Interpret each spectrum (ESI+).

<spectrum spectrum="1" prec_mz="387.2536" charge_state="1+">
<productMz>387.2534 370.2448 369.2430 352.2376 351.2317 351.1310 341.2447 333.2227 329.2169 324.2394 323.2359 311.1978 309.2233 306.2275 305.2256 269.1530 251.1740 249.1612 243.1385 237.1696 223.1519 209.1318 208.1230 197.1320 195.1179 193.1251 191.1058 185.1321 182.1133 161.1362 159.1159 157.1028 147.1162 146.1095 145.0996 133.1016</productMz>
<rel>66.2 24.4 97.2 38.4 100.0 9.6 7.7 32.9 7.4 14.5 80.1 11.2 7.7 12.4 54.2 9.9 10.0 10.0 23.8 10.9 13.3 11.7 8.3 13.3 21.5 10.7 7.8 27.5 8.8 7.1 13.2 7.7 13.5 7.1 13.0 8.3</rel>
<assignment>"C24H35O4+ precursor" "" "C24H33O3+" "" "C24H31O2+" "" "C23H33O2+" "C24H29O+" "" "" "C23H31O+" "" "" "" "C23H29+" "C18H21O2+" "" "" "C16H19O2+" "" "" "C16H17+" "" "C15H17+" "" "" "C12H15O2+" "C14H17+" "" "" "C12H15+" "" "C11H15+" "" "" "C10H13+"</assignment>
</spectrum>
Composition C24H35O4+; not identified further. Retention time: 4.1 min.

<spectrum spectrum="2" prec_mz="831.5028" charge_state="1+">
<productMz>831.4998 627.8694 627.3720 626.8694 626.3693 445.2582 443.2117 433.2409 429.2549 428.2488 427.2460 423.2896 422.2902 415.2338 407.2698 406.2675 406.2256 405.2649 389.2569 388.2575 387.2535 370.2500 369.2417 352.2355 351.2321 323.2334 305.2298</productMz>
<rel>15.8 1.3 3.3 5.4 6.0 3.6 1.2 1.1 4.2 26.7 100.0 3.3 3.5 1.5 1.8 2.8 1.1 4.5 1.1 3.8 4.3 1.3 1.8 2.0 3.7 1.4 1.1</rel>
<assignment>"C48H72NaO10+ precursor" "" "" "" "" "" "" "" "" "" "" "" "" "" "" "" "" "C24H37O5+" "" "" "C24H35O4+" "" "" "" "" "" ""</assignment>
</spectrum>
Composition C48H72NaO10+; not identified further. Likely class: Steroids and steroid derivatives. Retention time: 4.1 min.

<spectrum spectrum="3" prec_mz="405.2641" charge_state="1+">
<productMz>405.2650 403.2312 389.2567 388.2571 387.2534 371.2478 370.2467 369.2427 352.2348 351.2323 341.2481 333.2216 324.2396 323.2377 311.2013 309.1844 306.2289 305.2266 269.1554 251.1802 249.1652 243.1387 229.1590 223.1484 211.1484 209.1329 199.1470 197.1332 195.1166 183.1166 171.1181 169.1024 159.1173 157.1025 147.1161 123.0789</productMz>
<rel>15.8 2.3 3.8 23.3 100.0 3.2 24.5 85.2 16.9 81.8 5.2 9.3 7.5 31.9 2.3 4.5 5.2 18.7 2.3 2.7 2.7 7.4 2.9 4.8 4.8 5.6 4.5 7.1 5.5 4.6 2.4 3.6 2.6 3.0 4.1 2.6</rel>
<assignment>"C24H37O5+ precursor" "" "" "" "C24H35O4+" "" "" "C24H33O3+" "" "C24H31O2+" "C23H33O2+" "C24H29O+" "" "C23H31O+" "" "C21H25O2+" "" "C23H29+" "" "" "" "C16H19O2+" "" "" "C16H19+" "" "C15H19+" "C15H17+" "C15H15+" "" "" "" "" "" "" ""</assignment>
</spectrum>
3a-7,12-diketo-cholanic-acid, C24H36O5, [M+H]+, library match (level 2). SMILES CC(CCC(=O)O)C1CCC2C3C(=O)CC4CC(O)CCC4(C)C3CC(=O)C12C. (Lipids and lipid-like molecules > Steroids and steroid derivatives). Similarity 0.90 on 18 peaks. Retention time: 4.2 min.

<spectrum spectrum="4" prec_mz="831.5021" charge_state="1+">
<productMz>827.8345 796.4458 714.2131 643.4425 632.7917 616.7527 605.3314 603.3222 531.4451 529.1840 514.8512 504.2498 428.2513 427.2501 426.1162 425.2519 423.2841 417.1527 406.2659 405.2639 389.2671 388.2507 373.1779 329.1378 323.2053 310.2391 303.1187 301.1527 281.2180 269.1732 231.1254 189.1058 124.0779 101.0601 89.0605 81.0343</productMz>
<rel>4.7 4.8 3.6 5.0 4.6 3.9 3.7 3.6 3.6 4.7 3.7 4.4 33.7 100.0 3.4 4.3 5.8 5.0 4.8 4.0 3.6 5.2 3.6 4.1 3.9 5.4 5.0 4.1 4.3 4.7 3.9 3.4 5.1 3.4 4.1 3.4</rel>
<assignment>"" "" "" "C35H63O10+" "" "" "" "" "" "" "" "" "" "C19H39O10+" "" "" "C26H40NaO3+" "" "" "C24H37O5+" "" "" "" "C19H21O5+" "" "" "C15H20NaO5+" "" "" "" "" "" "" "" "" ""</assignment>
</spectrum>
Composition C48H72NaO10+; not identified further. Retention time: 4.2 min.
Ranked candidates for C24H36O5 [2M+Na]+: 7alpha,12alpha-dihydroxy-3-oxochol-4-en-24-oate, CC(CCC(=O)O)C1CCC2C3C(O)CC4=CC(=O)CCC4(C)C3CC(O)C12C 7%; Lucidone C, CC(=O)C1CC(O)C2(C)C3=C(C(=O)CC12C)C1(C)CCC(O)C(C)(C)C1CC3O 3%; other 90%

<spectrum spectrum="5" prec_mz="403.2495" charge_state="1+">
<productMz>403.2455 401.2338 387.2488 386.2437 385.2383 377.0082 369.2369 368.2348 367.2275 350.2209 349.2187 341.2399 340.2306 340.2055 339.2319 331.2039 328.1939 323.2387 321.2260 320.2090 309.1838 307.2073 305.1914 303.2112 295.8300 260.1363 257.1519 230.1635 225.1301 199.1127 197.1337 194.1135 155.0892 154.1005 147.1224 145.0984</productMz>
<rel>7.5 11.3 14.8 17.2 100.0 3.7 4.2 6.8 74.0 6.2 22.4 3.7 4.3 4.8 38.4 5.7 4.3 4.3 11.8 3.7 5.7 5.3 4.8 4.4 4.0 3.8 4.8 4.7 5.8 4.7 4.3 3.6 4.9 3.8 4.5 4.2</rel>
<assignment>"C24H35O5+ precursor" "" "" "" "C24H33O4+" "" "" "" "C24H31O3+" "" "" "" "" "" "C23H31O2+" "C24H27O+" "" "" "" "" "C21H25O2+" "" "" "C23H27+" "" "" "C17H21O2+" "" "" "" "" "" "" "" "" ""</assignment>
</spectrum>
C24H34O5, [M+H]+: Dehydrocholic acid or an isomer (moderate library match). CC(CCC(=O)O)C1CCC2C3C(=O)CC4CC(=O)CCC4(C)C3CC(=O)C12C. (Lipids and lipid-like molecules > Steroids and steroid derivatives). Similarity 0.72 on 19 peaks. Retention time: 4.2 min.

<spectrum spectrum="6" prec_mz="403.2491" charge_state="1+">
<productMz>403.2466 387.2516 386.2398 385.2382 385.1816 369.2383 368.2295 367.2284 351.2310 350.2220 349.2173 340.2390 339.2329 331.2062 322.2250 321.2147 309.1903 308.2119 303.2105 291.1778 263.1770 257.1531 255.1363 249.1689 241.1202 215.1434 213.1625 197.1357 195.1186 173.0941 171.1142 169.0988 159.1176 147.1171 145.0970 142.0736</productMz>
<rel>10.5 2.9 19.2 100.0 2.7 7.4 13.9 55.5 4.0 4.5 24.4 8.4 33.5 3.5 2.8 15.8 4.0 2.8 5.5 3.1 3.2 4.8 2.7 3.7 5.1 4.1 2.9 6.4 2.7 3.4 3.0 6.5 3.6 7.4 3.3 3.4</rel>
<assignment>"C24H35O5+ precursor" "" "" "C24H33O4+" "" "" "" "C24H31O3+" "" "" "C24H29O2+" "" "C23H31O2+" "C24H27O+" "" "" "" "" "C23H27+" "" "" "C17H21O2+" "" "C12H25O5+" "" "" "" "" "" "" "" "" "" "C11H15+" "" ""</assignment>
</spectrum>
C24H34O5, [M+H]+: Dehydrocholic acid or an isomer (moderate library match). CC(CCC(=O)O)C1CCC2C3C(=O)CC4CC(=O)CCC4(C)C3CC(=O)C12C. Belongs to Lipids and lipid-like molecules / Steroids and steroid derivatives. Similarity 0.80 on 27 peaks. Retention time: 4.2 min.

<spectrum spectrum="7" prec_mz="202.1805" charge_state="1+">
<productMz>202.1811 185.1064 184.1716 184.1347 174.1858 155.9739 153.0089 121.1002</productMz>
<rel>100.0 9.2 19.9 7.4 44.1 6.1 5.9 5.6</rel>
<assignment>"C11H24NO2+ precursor" "" "" "" "C10H24NO+" "" "" "C9H13+"</assignment>
</spectrum>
Likely formula C11H23NO2 ([M+H]+, ion C11H24NO2+). Retention time: 4.4 min.
Ranked candidates for C11H23NO2 [M+H]+: 11-aminoundecanoicacid, NCCCCCCCCCCC(=O)O 35%; other 65%

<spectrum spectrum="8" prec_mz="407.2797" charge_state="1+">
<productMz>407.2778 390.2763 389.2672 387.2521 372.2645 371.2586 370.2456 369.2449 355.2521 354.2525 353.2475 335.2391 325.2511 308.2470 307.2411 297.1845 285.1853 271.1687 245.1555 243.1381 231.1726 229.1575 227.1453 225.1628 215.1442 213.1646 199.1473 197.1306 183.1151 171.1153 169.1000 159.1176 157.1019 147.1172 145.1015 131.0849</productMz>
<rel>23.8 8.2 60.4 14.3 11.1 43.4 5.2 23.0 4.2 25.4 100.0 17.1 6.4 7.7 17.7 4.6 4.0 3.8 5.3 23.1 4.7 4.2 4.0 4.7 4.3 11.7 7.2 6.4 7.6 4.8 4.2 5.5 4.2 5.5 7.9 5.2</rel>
<assignment>"C24H39O5+ precursor" "" "" "" "" "C24H35O3+" "" "" "" "" "C24H33O2+" "" "C23H33O+" "" "C23H31+" "" "" "" "" "" "C16H23O+" "" "" "" "" "C16H21+" "C15H19+" "" "" "C13H15+" "C13H13+" "" "" "C11H15+" "C11H13+" "C10H11+"</assignment>
</spectrum>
Tentative: 3-alpha-7-beta-12-keto (C24H38O5, [M+H]+), CC(CCC(=O)O)C1CCC2C3C(O)CC4CC(O)CCC4(C)C3CC(=O)C12C, or a close isomer. Belongs to Steroids and steroid derivatives. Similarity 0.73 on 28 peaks. Retention time: 4.4 min.

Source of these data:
Species: Homo sapiens
MS platform: maXis
Study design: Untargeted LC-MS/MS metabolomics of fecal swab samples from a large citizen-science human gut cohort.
Material: feces
Clinical group: healthy
Extract: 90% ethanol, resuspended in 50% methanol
Study: AmericanGut3K dataset
Tags: Fecal
Repository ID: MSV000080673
